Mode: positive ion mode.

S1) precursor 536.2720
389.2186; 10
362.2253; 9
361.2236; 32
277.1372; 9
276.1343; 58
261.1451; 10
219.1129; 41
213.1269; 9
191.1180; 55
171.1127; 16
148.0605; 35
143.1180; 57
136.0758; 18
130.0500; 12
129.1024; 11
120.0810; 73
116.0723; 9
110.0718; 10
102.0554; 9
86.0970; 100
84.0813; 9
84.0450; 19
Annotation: Ion C25H38N5O8+, likely [M+H]+ of C25H37N5O8; structure open. Likely class: Polypeptides. Confidence 0.96. Retention 147 s.
Chance of each structure for C25H37N5O8 [M+H]+: CC(C)CC(NC(=O)CNC(=O)C(Cc1ccccc1)NC(=O)C(C)N)C(=O)NC(CCC(=O)O)C(=O)O (in silico), p=0.06; CCC(C)C(NC(=O)CNC(=O)C(Cc1ccccc1)NC(=O)C(C)N)C(=O)NC(CCC(=O)O)C(=O)O (in silico), p=0.05; other, p=0.89
Peak formulas, by exact mass: 84.0450 = C4H6NO+; 84.0813 = C5H10N+; 86.0970 = C5H12N+; 102.0554 = C4H8NO2+; 110.0718 = C5H8N3+; 120.0810 = C8H10N+; 129.1024 = C6H13N2O+; 130.0500 = C5H8NO3+; 136.0758 = C8H10NO+; 143.1180 = C7H15N2O+; 148.0605 = C5H10NO4+; 171.1127 = C8H15N2O2+; 191.1180 = C11H15N2O+; 213.1269 = C15H17O+; 219.1129 = C12H15N2O2+; 261.1451 = C11H21N2O5+; 276.1343 = C14H18N3O3+

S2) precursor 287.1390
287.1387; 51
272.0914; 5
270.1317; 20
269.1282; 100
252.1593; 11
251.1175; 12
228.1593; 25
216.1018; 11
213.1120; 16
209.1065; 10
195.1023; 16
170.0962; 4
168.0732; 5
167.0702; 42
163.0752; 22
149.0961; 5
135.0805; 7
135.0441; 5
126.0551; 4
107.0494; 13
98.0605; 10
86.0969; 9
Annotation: Ion C16H19N2O3+, likely [M+H]+ of C16H18N2O3; structure open. Confidence 0.90. Retention 123 s.
Chance of each structure for C16H18N2O3 [M+H]+: Epiisopiloturine, Cn1cnc(CC2COC(=O)C2C(O)c2ccccc2)c1, p=0.07; OCC(O)C(O)CCc1nccc2c1[nH]c1ccccc12 (in silico), p=0.05; other, p=0.88
Peak formulas, by exact mass: 86.0969 = C5H12N+; 98.0605 = C5H8NO+ (loss of C11H11NO2); 107.0494 = C7H7O+ (loss of C9H12N2O2); 126.0551 = C6H8NO2+ (loss of C10H11NO); 135.0441 = C8H7O2+ (loss of C8H12N2O); 135.0805 = C9H11O+ (loss of C7H8N2O2); 149.0961 = C10H13O+ (loss of C6H6N2O2); 163.0752 = C10H11O2+ (loss of C6H8N2O); 167.0702 = C9H11O3+ (loss of C7H8N2); 170.0962 = C12H12N+ (loss of C4H7NO3); 195.1023 = C11H15O3+ (loss of C5H4N2); 209.1065 = C14H13N2+ (loss of C2H6O3); 216.1018 = C13H14NO2+ (loss of C3H5NO); 251.1175 = C16H15N2O+ (loss of 2 H2O); 269.1282 = C16H17N2O2+ (loss of H2O); 287.1387 = C16H19N2O3+ (precursor)

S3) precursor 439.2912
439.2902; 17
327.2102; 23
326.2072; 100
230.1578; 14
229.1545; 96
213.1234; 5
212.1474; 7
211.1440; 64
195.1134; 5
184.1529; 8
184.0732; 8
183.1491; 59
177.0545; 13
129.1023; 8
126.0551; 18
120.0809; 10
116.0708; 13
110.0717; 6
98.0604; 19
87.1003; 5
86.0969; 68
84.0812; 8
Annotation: Ion C22H39N4O5+, likely [M+H]+ of C22H38N4O5; structure open. Likely class: Polypeptides. Confidence 0.95. Retention 143 s.
Chance of each structure for C22H38N4O5 [M+H]+: CC(C)CC(N)C(=O)N1CCCC1C(=O)N1CCCC1C(=O)NC(CC(C)C)C(=O)O, p=0.09; CCC(C)C(N)C(=O)N1CCCC1C(=O)N1CCCC1C(=O)NC(CC(C)C)C(=O)O (in silico), p=0.07; CCC(C)C(NC(=O)C1CCCN1C(=O)C1CCCN1C(=O)C(N)CC(C)C)C(=O)O (in silico), p=0.04; CCC(C)C(N)C(=O)N1CCCC1C(=O)N1CCCC1C(=O)NC(C(=O)O)C(C)CC (in silico), p=0.04; other, p=0.76
Peak formulas, by exact mass: 84.0812 = C5H10N+; 86.0969 = C5H12N+; 98.0604 = C5H8NO+; 110.0717 = C5H8N3+; 116.0708 = C5H10NO2+; 120.0809 = C8H10N+; 126.0551 = C6H8NO2+; 129.1023 = C6H13N2O+; 177.0545 = C10H9O3+; 183.1491 = C10H19N2O+; 195.1134 = C10H15N2O2+; 211.1440 = C11H19N2O2+; 213.1234 = C10H17N2O3+; 229.1545 = C11H21N2O3+; 326.2072 = C16H28N3O4+ (loss of C6H11NO); 439.2902 = C22H39N4O5+ (precursor)

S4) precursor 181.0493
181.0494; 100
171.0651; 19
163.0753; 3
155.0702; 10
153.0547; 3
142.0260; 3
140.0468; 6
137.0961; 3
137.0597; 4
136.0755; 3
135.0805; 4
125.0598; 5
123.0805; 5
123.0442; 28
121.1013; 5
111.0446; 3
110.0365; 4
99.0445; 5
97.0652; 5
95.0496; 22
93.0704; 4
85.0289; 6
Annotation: The ion is C9H9O4+. Possibly formed in the source. Confidence 1.00. Retention 142 s.
Peak formulas, by exact mass: 85.0289 = C4H5O2+ (loss of C5H4O2); 93.0704 = C7H9+ (loss of C2O4); 95.0496 = C6H7O+ (loss of C3H2O3); 97.0652 = C6H9O+ (loss of C3O3); 99.0445 = C5H7O2+ (loss of C4H2O2); 110.0365 = C6H6O2+•; 111.0446 = C6H7O2+ (loss of C3H2O2); 123.0442 = C7H7O2+ (loss of C2H2O2); 125.0598 = C7H9O2+ (loss of C2O2); 137.0597 = C8H9O2+ (loss of CO2); 140.0468 = C7H8O3+•; 142.0260 = C6H6O4+•; 153.0547 = C8H9O3+ (loss of CO); 181.0494 = C9H9O4+ (precursor)

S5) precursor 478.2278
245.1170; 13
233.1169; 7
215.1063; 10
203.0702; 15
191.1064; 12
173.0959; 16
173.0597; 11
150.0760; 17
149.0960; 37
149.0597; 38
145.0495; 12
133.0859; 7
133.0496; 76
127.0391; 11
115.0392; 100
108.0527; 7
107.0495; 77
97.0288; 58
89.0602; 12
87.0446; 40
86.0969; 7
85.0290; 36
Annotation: The ion is C21H36NO11+. Likely class: Fatty Acyls. Confidence 1.00. Retention 132 s.
Peak formulas, by exact mass: 85.0290 = C4H5O2+; 87.0446 = C4H7O2+; 89.0602 = C4H9O2+; 97.0288 = C5H5O2+; 107.0495 = C7H7O+; 115.0392 = C5H7O3+; 127.0391 = C6H7O3+; 133.0496 = C5H9O4+; 145.0495 = C6H9O4+; 149.0597 = C9H9O2+; 149.0960 = C10H13O+; 150.0760 = C5H12NO4+; 173.0597 = C11H9O2+; 173.0959 = C12H13O+; 191.1064 = C12H15O2+; 203.0702 = C12H11O3+; 215.1063 = C14H15O2+; 233.1169 = C14H17O3+; 245.1170 = C15H17O3+

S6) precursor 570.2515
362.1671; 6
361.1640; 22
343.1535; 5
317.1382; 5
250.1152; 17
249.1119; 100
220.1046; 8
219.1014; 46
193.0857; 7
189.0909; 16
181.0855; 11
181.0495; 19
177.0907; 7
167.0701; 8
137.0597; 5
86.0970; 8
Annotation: The ion is C27H40NO12+. Confidence 1.00. Retention 152 s.
Peak formulas, by exact mass: 137.0597 = C8H9O2+; 167.0701 = C9H11O3+; 177.0907 = C11H13O2+; 181.0495 = C9H9O4+; 181.0855 = C10H13O3+; 189.0909 = C12H13O2+; 193.0857 = C11H13O3+; 219.1014 = C13H15O3+; 249.1119 = C14H17O4+; 317.1382 = C18H21O5+; 343.1535 = C20H23O5+; 361.1640 = C20H25O6+

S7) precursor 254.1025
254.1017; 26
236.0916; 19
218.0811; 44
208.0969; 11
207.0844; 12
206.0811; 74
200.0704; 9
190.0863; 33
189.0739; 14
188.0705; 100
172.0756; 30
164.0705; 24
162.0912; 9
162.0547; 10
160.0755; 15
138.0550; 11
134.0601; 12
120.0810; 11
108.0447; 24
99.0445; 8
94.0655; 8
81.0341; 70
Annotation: The ion is C12H16NO5+. Confidence 0.99. Retention 123 s.
Chance of each structure for C12H15NO5 [M+H]+: O=Cc1ccc2n1CC1(CC(O)C(CO)O1)OC2, p=0.27; O=Cc1ccc2n1CC1(CC(O)C(O)CO1)OC2, p=0.15; O=Cc1ccc2n1CC1(CC2)OC(O)C(CO)O1, p=0.05; other, p=0.53
Peak formulas, by exact mass: 81.0341 = C5H5O+ (loss of C7H11NO4); 94.0655 = C6H8N+ (loss of C6H8O5); 99.0445 = C5H7O2+ (loss of C7H9NO3); 108.0447 = C6H6NO+ (loss of C6H10O4); 120.0810 = C8H10N+ (loss of C4H6O5); 134.0601 = C8H8NO+ (loss of C4H8O4); 138.0550 = C7H8NO2+ (loss of C5H8O3); 160.0755 = C10H10NO+ (loss of C2H6O4); 162.0547 = C9H8NO2+ (loss of C3H8O3); 162.0912 = C10H12NO+ (loss of C2H4O4); 164.0705 = C9H10NO2+ (loss of C3H6O3); 172.0756 = C11H10NO+ (loss of CH6O4); 188.0705 = C11H10NO2+ (loss of CH6O3); 190.0863 = C11H12NO2+ (loss of CH2O2 + H2O); 200.0704 = C12H10NO2+ (loss of 3 H2O); 206.0811 = C11H12NO3+ (loss of CH4O2); 208.0969 = C11H14NO3+ (loss of CH2O2); 218.0811 = C12H12NO3+ (loss of 2 H2O); 236.0916 = C12H14NO4+ (loss of H2O); 254.1017 = C12H16NO5+ (precursor)

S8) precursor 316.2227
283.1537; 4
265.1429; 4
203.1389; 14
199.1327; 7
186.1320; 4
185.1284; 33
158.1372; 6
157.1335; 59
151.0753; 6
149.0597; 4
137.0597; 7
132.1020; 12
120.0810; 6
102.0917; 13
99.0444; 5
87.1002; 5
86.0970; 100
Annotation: Ion C15H30N3O4+, likely [M+H]+ of C15H29N3O4; structure open. Confidence 0.94. Retention 134 s.
Chance of each structure for C15H29N3O4 [M+H]+: Ala-Ile-Ile, CCC(C)C(NC(=O)C(NC(=O)C(C)N)C(C)CC)C(=O)O, p=0.08; Ala-Ile-Leu, CCC(C)C(NC(=O)C(C)N)C(=O)NC(CC(C)C)C(=O)O, p=0.06; Ala-Leu-Ile, CCC(C)C(NC(=O)C(CC(C)C)NC(=O)C(C)N)C(=O)O, p=0.05; Ala-Leu-Leu, CC(C)CC(NC(=O)C(CC(C)C)NC(=O)C(C)N)C(=O)O, p=0.03; other, p=0.78
Peak formulas, by exact mass: 86.0970 = C5H12N+; 99.0444 = C5H7O2+; 102.0917 = C5H12NO+; 120.0810 = C8H10N+ (loss of C7H20N2O4); 132.1020 = C6H14NO2+ (loss of C9H16N2O2); 137.0597 = C8H9O2+ (loss of C7H21N3O2); 149.0597 = C9H9O2+ (loss of C6H21N3O2); 151.0753 = C9H11O2+ (loss of C6H19N3O2); 157.1335 = C8H17N2O+ (loss of C7H13NO3); 185.1284 = C9H17N2O2+ (loss of C6H13NO2); 199.1327 = C11H19O3+ (loss of C4H11N3O); 203.1389 = C9H19N2O3+ (loss of C6H11NO)

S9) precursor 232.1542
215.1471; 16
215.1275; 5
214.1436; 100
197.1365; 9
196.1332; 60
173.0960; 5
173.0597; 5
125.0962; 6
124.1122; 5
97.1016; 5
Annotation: The ion is C11H22NO4+. Confidence 1.00. Retention 131 s.
Peak formulas, by exact mass: 97.1016 = C7H13+ (loss of C4H9NO4); 124.1122 = C8H14N+ (loss of C3H8O4); 125.0962 = C8H13O+ (loss of C3H9NO3); 196.1332 = C11H18NO2+ (loss of 2 H2O); 214.1436 = C11H20NO3+ (loss of H2O); 215.1275 = C11H19O4+ (loss of NH3)

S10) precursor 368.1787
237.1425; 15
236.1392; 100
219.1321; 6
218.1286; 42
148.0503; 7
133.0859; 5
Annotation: Ion C17H26N3O6+, likely [M+H]+ of C17H25N3O6; structure open. Likely class: Pyrimidine nucleosides. Confidence 0.91. Retention 149 s.
Chance of each structure for C17H25N3O6 [M+H]+: CCCCCC(O)c1cnc2ccn(C3OC(CO)C(O)C3O)c(=O)n12 (in silico), p=0.15; other, p=0.85
Peak formulas, by exact mass: 148.0503 = C7H6N3O+; 218.1286 = C12H16N3O+ (loss of C5H10O5); 236.1392 = C12H18N3O2+ (loss of C5H8O4)

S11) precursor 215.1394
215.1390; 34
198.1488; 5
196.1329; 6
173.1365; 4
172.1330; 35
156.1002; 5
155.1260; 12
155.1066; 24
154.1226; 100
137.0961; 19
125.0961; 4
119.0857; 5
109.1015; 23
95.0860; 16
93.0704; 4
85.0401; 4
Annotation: Ion C10H19N2O3+, likely [M+H]+ of C10H18N2O3; structure open. Confidence 0.94. Retention 133 s.
Chance of each structure for C10H18N2O3 [M+H]+: Dethiobiotin, CC1NC(=O)NC1CCCCCC(=O)O, p=0.39; 2-[1-[(carbamoylamino)methyl]cyclohexyl]acetic acid, NC(=O)NCC1(CC(=O)O)CCCCC1, p=0.04; other, p=0.57
Peak formulas, by exact mass: 85.0401 = C3H5N2O+ (loss of C7H14O2); 93.0704 = C7H9+ (loss of C3H10N2O3); 95.0860 = C7H11+ (loss of C3H8N2O3); 109.1015 = C8H13+ (loss of C2H6N2O3); 119.0857 = C9H11+ (loss of CH8N2O3); 125.0961 = C8H13O+ (loss of C2H6N2O2); 137.0961 = C9H13O+ (loss of CH6N2O2); 154.1226 = C9H16NO+ (loss of CH3NO2); 155.1066 = C9H15O2+ (loss of CH4N2O); 172.1330 = C9H18NO2+ (loss of HNCO); 215.1390 = C10H19N2O3+ (precursor)

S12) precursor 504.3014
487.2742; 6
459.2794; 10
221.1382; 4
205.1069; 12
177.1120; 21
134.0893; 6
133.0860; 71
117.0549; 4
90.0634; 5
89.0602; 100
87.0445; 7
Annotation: Ion C21H46NO12+, likely [M+NH4]+ of C21H42O12; structure open. Likely class: Carboxylic acids and derivatives. Confidence 0.98. Retention 152 s.
Chance of each structure for C21H42O12 [M+NH4]+: O=C(O)CCOCCOCCOCCOCCOCCOCCOCCOCCOCCO, p=0.15; COC(=O)COCCOCCOCCOCCOCCOCCOCCOCCOCCO, p=0.07; other, p=0.78
Peak formulas, by exact mass: 87.0445 = C4H7O2+; 89.0602 = C4H9O2+; 117.0549 = C5H9O3+; 177.1120 = C8H17O4+; 205.1069 = C9H17O5+; 221.1382 = C10H21O5+; 459.2794 = C20H43O11+ (loss of CH3NO); 487.2742 = C21H43O12+ (loss of NH3)

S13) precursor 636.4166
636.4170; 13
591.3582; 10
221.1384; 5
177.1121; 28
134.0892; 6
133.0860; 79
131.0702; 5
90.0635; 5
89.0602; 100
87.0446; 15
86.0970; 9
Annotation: Ion C28H62NO14+, likely [M+NH4]+ of C28H58O14; structure open. Likely class: Organooxygen compounds. Confidence 0.92. Retention 150 s.
Chance of each structure for C28H58O14 [M+NH4]+: CCOCCOCCOCCOCCOCCOCCOCCOCCOCCOCCOCCOCCOCCO, p=0.19; OCCOCCOCCOCCOCCOCCOCCCCOCCOCCOCCOCCOCCOCCO (in silico), p=0.13; other, p=0.68
Peak formulas, by exact mass: 87.0446 = C4H7O2+; 89.0602 = C4H9O2+; 131.0702 = C6H11O3+; 177.1121 = C8H17O4+; 221.1384 = C10H21O5+; 591.3582 = C26H55O14+ (loss of C2H7N); 636.4170 = C28H62NO14+ (precursor)

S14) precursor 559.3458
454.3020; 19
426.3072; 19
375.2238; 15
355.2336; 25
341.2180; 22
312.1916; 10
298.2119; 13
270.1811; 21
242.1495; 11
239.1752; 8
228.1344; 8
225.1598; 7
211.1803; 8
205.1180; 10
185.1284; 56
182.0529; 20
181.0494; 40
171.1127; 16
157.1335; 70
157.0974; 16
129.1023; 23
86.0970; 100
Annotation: Ion C25H47N6O8+, likely [M+H]+ of C25H46N6O8; structure open. Likely class: Polypeptides. Confidence 0.96. Retention 145 s.
Peak formulas, by exact mass: 86.0970 = C5H12N+; 129.1023 = C6H13N2O+; 157.0974 = C7H13N2O2+; 157.1335 = C8H17N2O+; 171.1127 = C8H15N2O2+; 181.0494 = C9H9O4+; 185.1284 = C9H17N2O2+; 205.1180 = C8H17N2O4+; 211.1803 = C12H23N2O+; 225.1598 = C12H21N2O2+; 228.1344 = C10H18N3O3+; 239.1752 = C13H23N2O2+; 242.1495 = C11H20N3O3+; 270.1811 = C13H24N3O3+; 298.2119 = C15H28N3O3+; 312.1916 = C15H26N3O4+; 375.2238 = C16H31N4O6+ (loss of C9H16N2O2); 454.3020 = C22H40N5O5+ (loss of C3H7NO3)

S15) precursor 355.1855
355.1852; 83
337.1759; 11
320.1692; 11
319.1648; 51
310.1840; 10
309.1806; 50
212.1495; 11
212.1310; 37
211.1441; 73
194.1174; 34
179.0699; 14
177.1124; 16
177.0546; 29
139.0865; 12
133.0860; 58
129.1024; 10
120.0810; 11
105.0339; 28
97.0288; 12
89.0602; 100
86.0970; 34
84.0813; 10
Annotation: Formula C17H26N2O6 ([M+H]+), rings plus double bonds: 6. No structure assigned. Retention 130 s.
Peak formulas, by exact mass: 84.0813 = C5H10N+; 86.0970 = C5H12N+; 89.0602 = C4H9O2+; 97.0288 = C5H5O2+; 105.0339 = C7H5O+; 120.0810 = C8H10N+; 129.1024 = C6H13N2O+; 139.0865 = C7H11N2O+; 177.0546 = C10H9O3+ (loss of C7H18N2O3); 177.1124 = C8H17O4+ (loss of C9H10N2O2); 179.0699 = C10H11O3+ (loss of C7H16N2O3); 194.1174 = C11H16NO2+ (loss of C6H11NO4); 211.1441 = C11H19N2O2+ (loss of C6H8O4); 212.1310 = C14H16N2+•; 309.1806 = C16H25N2O4+ (loss of CH2O2); 319.1648 = C17H23N2O4+ (loss of 2 H2O); 337.1759 = C17H25N2O5+ (loss of H2O); 355.1852 = C17H27N2O6+ (precursor)

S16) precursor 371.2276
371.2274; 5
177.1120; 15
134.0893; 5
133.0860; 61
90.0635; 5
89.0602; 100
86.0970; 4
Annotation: [M+H]+ of C16H34O9: Octaethylene glycol, OCCOCCOCCOCCOCCOCCOCCOCCO. Likely class: Organooxygen compounds. Confidence 0.92. Retention 121 s.
Chance of each structure for C16H34O9 [M+H]+: Octaethylene glycol, OCCOCCOCCOCCOCCOCCOCCOCCO, p=0.92; other, p=0.08
Peak formulas, by exact mass: 89.0602 = C4H9O2+ (piece *CCOCCO); 177.1120 = C8H17O4+ (piece *CCOCCOCCOCCO); 371.2274 = C16H35O9+ (precursor)

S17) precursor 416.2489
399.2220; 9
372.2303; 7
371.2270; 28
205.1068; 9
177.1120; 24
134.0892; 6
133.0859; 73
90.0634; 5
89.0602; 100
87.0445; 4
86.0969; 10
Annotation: Ion C17H38NO10+, likely [M+NH4]+ of C17H34O10; structure open. Confidence 0.91. Retention 140 s.
Chance of each structure for C17H34O10 [M+NH4]+: O=COCCOCCOCCOCCOCCOCCOCCOCCO (in silico), p=0.20; other, p=0.80
Peak formulas, by exact mass: 87.0445 = C4H7O2+; 89.0602 = C4H9O2+; 177.1120 = C8H17O4+; 205.1068 = C9H17O5+; 371.2270 = C16H35O9+ (loss of CH3NO); 399.2220 = C17H35O10+ (loss of NH3)

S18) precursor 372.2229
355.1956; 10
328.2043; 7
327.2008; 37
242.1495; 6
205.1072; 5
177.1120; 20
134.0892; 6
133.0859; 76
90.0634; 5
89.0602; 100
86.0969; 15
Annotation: The ion is C15H34NO9+. Likely class: Carboxylic acids and derivatives. Confidence 0.97. Retention 132 s.
Peak formulas, by exact mass: 89.0602 = C4H9O2+; 177.1120 = C8H17O4+ (loss of C7H17NO5); 327.2008 = C14H31O8+ (loss of CH3NO); 355.1956 = C15H31O9+ (loss of NH3)

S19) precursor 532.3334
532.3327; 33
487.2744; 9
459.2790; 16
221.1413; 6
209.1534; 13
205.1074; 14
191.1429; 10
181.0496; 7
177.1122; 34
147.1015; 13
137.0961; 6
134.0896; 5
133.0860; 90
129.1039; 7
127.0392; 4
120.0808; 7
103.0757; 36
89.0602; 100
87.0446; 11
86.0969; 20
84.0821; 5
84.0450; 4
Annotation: The ion is C23H50NO12+. Confidence 0.99. Retention 153 s.
Peak formulas, by exact mass: 87.0446 = C4H7O2+; 89.0602 = C4H9O2+; 103.0757 = C5H11O2+; 127.0392 = C6H7O3+; 137.0961 = C9H13O+; 147.1015 = C7H15O3+; 177.1122 = C8H17O4+; 181.0496 = C9H9O4+; 191.1429 = C13H19O+; 205.1074 = C9H17O5+; 209.1534 = C13H21O2+; 459.2790 = C20H43O11+ (loss of C3H7NO); 487.2744 = C21H43O12+ (loss of C2H7N); 532.3327 = C23H50NO12+ (precursor)

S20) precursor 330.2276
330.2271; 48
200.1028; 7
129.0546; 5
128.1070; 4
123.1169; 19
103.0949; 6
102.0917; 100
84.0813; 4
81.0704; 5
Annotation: Ion C17H32NO5+, likely [M+H]+ of C17H31NO5; structure open. Likely class: Fatty Acyls. Confidence 0.90. Retention 133 s.
Chance of each structure for C17H31NO5 [M+H]+: CCOC(=O)CCC(=O)OC1CC(C)(C)N(CCO)C(C)(C)C1 (in silico), p=0.20; CCOC(=O)CCC(=O)OC(C)N1C(C)(C)CC(O)CC1(C)C, p=0.03; other, p=0.77
Peak formulas, by exact mass: 81.0704 = C6H9+; 84.0813 = C5H10N+; 102.0917 = C5H12NO+; 123.1169 = C9H15+; 128.1070 = C7H14NO+; 129.0546 = C6H9O3+; 330.2271 = C17H32NO5+ (precursor)

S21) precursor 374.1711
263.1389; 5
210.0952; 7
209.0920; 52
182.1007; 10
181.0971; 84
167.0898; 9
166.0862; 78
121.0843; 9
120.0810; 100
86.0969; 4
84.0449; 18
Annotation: Ion C19H24N3O5+, likely [M+H]+ of C19H23N3O5; structure open. Confidence 0.76. Retention 147 s.
Chance of each structure for C19H23N3O5 [M+H]+: O=C1CCC(C(=O)N2CCCC2C(=O)NC(Cc2ccccc2)C(=O)O)N1 (in silico), p=0.12; O=C1CCC(C(=O)NC(Cc2ccccc2)C(=O)N2CCCC2C(=O)O)N1, p=0.05; other, p=0.83
Peak formulas, by exact mass: 84.0449 = C4H6NO+; 86.0969 = C5H12N+; 120.0810 = C8H10N+; 166.0862 = C9H12NO2+; 181.0971 = C9H13N2O2+ (loss of C10H11NO3); 209.0920 = C10H13N2O3+ (loss of C9H11NO2); 263.1389 = C14H19N2O3+ (loss of C5H5NO2)

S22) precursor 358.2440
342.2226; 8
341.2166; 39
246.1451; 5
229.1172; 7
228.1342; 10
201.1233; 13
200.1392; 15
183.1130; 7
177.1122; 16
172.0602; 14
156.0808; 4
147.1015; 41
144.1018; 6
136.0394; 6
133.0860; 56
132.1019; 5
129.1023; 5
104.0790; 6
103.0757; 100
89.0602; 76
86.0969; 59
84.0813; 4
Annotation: The ion is C15H36NO8+. Likely class: Organooxygen compounds. Confidence 0.99. Retention 132 s.
Peak formulas, by exact mass: 89.0602 = C4H9O2+; 103.0757 = C5H11O2+; 147.1015 = C7H15O3+; 156.0808 = C11H10N+; 172.0602 = C7H10NO4+ (loss of C8H26O4); 177.1122 = C8H17O4+ (loss of C7H19NO4); 341.2166 = C15H33O8+ (loss of NH3)

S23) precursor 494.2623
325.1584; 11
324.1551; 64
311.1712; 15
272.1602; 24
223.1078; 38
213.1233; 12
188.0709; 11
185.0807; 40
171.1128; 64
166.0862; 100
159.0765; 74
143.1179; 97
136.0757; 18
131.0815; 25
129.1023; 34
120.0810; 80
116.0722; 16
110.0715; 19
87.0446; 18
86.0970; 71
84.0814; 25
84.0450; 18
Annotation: Ion C23H36N5O7+, likely [M+H]+ of C23H35N5O7; structure open. Likely class: Polypeptides. Confidence 0.96. Retention 131 s.
Peak formulas, by exact mass: 84.0450 = C4H6NO+; 84.0814 = C5H10N+; 86.0970 = C5H12N+; 87.0446 = C4H7O2+; 110.0715 = C5H8N3+; 120.0810 = C8H10N+; 129.1023 = C6H13N2O+; 131.0815 = C5H11N2O2+; 136.0757 = C8H10NO+; 143.1179 = C7H15N2O+; 159.0765 = C6H11N2O3+; 166.0862 = C9H12NO2+; 171.1128 = C8H15N2O2+; 185.0807 = C9H13O4+; 188.0709 = C11H10NO2+; 213.1233 = C10H17N2O3+; 223.1078 = C11H15N2O3+; 272.1602 = C12H22N3O4+; 311.1712 = C14H23N4O4+ (loss of C9H13NO3); 324.1551 = C15H22N3O5+ (loss of C8H14N2O2)

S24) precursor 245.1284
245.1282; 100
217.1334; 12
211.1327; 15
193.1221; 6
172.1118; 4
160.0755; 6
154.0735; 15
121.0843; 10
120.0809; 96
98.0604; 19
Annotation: The ion is C14H17N2O2+. Likely class: Carboxylic acids and derivatives. Confidence 1.00. Retention 148 s.
Peak formulas, by exact mass: 98.0604 = C5H8NO+ (loss of C9H9NO); 120.0809 = C8H10N+ (loss of C6H7NO2); 154.0735 = C7H10N2O2+•; 160.0755 = C10H10NO+ (loss of C4H7NO); 172.1118 = C12H14N+ (loss of C2H3NO2); 217.1334 = C13H17N2O+ (loss of CO); 245.1282 = C14H17N2O2+ (precursor)

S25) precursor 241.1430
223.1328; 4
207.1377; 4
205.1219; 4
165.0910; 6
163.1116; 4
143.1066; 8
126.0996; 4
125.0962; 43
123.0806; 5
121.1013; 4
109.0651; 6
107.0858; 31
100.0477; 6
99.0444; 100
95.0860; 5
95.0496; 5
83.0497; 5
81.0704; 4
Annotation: Ion C13H21O4+, likely [M+H]+ of C13H20O4; structure open. Confidence 0.84. Retention 144 s.
Chance of each structure for C13H20O4 [M+H]+: 6,6-dimethylundecane-2,5,7,10-tetrone, CC(=O)CCC(=O)C(C)(C)C(=O)CCC(C)=O (in silico), p=0.13; tridecane-2,5,9,12-tetrone, CC(=O)CCC(=O)CCCC(=O)CCC(C)=O, p=0.08; CC12CCC3(OO1)C(C)(C)CCC(=O)C3(C)O2, p=0.03; other, p=0.76
Peak formulas, by exact mass: 81.0704 = C6H9+ (loss of C7H12O4); 83.0497 = C5H7O+ (loss of C8H14O3); 95.0496 = C6H7O+ (loss of C7H14O3); 95.0860 = C7H11+ (loss of C6H10O4); 99.0444 = C5H7O2+ (loss of C8H14O2); 107.0858 = C8H11+ (loss of C5H10O4); 109.0651 = C7H9O+ (loss of C6H12O3); 121.1013 = C9H13+ (loss of C4H8O4); 123.0806 = C8H11O+ (loss of C5H10O3); 125.0962 = C8H13O+ (loss of C5H8O3); 143.1066 = C8H15O2+ (loss of C5H6O2); 163.1116 = C11H15O+ (loss of C2H6O3); 165.0910 = C10H13O2+ (loss of C3H8O2); 205.1219 = C13H17O2+ (loss of 2 H2O); 223.1328 = C13H19O3+ (loss of H2O)

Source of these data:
Source given for the study: environmental samples
MS platform: Q-Exactive
Preparation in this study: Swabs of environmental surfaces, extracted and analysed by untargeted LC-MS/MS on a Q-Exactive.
Setting: human habitat
Material: environmental swab
Dataset: MS Human Habitat Group 2
Keywords: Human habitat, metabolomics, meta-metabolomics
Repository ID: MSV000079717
